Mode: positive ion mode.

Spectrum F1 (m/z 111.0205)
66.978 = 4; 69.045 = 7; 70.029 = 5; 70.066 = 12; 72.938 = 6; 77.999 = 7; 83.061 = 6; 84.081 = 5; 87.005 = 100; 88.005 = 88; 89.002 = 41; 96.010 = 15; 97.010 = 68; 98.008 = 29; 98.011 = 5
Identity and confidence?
Not annotated. RT = 6.3 min

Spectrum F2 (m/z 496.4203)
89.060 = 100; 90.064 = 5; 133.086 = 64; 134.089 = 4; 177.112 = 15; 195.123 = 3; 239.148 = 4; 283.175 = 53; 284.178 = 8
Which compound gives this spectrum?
C26H58NO7+; most likely C26H54O7 as [M+NH4]+. No structure assigned. Likely class: Organooxygen compounds. RT = 6.5 min.
Possible structures for C26H54O7 [M+NH4]+ (probability): 3,6,9,12,15,18-Hexaoxadotriacontan-1-ol, CCCCCCCCCCCCCCOCCOCCOCCOCCOCCOCCO, p=0.30; CCCCCCCCCCCCC(C)OCCOCCOCCOCCOCCOCCO (in silico), p=0.07; other, p=0.63

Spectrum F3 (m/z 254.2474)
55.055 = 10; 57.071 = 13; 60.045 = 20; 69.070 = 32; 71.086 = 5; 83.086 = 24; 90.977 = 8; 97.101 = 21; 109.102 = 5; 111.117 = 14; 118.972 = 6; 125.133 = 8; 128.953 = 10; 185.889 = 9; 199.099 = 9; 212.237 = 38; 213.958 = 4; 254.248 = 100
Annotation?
Ion formula C16H32NO+; adduct and structure open. RT = 6.7 min.
Possible structures (probability): N-[(Z)-tetradec-9-enyl]acetamide, CCCCC=CCCCCCCCCNC(C)=O as [M+H]+, p=0.12; N-(3-hydroxytetradecan-2-yl)acetamide, CCCCCCCCCCCC(O)C(C)NC(C)=O as [M+H-H2O]+, p=0.07; other, p=0.81

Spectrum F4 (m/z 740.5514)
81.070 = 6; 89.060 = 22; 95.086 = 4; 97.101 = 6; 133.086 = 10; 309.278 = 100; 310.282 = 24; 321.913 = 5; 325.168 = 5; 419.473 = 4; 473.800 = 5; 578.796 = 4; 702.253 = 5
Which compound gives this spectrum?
C38H78NO12+; most likely C38H74O12 as [M+NH4]+. No structure assigned. Likely class: Fatty Acyls. RT = 6.8 min.
Possible structures for C38H74O12 [M+NH4]+ (probability): CCCCCCCCC=CCCCCCCCC(=O)OCCOCCOCCOCCOCCOCCOCCOCCOCCOCCO (in silico), p=0.22; other, p=0.78

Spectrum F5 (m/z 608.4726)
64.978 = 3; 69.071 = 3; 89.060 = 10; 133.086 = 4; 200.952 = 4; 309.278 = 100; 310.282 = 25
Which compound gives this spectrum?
C32H66NO9+; most likely C32H62O9 as [M+NH4]+. No structure assigned. Likely class: Fatty Acyls. RT = 6.9 min.
Possible structures for C32H62O9 [M+NH4]+ (probability): CCCCCCCCC=CCCCCCCCC(=O)OCCOCCOCCOCCOCCOCCOCCO (in silico), p=0.17; other, p=0.83

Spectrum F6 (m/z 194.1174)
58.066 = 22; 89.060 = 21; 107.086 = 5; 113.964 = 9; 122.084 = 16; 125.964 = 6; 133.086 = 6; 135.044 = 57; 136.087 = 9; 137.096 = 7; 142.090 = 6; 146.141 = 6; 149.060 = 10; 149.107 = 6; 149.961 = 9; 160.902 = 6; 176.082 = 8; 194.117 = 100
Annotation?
C11H16NO2+; most likely C11H15NO2 as [M+H]+. No structure assigned. RT = 7.0 min.
Possible structures for C11H15NO2 [M+H]+ (probability): 1,3-Benzodioxolylbutanamine, CCC(N)Cc1ccc2c(c1)OCO2, p=0.08; CNC(C)Cc1cccc(C(=O)O)c1 (in silico), p=0.03; other, p=0.89

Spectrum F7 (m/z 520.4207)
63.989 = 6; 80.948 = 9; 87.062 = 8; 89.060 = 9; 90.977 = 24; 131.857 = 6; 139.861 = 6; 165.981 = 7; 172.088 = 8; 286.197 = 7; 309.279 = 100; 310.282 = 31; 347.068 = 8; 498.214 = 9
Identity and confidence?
No confident match or formula. RT = 7.0 min

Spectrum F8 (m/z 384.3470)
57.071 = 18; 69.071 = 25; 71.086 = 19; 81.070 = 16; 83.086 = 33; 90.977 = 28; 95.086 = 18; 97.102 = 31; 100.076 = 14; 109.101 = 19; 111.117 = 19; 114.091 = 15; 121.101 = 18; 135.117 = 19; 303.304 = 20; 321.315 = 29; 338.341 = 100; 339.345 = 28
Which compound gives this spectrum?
C23H46NO3+; most likely C23H45NO3 as [M+H]+. No structure assigned. RT = 7.0 min.
Possible structures for C23H45NO3 [M+H]+ (probability): 23-amino-23-oxotricosanoic acid, NC(=O)CCCCCCCCCCCCCCCCCCCCCC(=O)O, p=0.14; other, p=0.86

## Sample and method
Sample origin: Homo sapiens
Instrument: Q Exactive
Sample: material: blood plasma
Data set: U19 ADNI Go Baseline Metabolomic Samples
Keywords: plasma
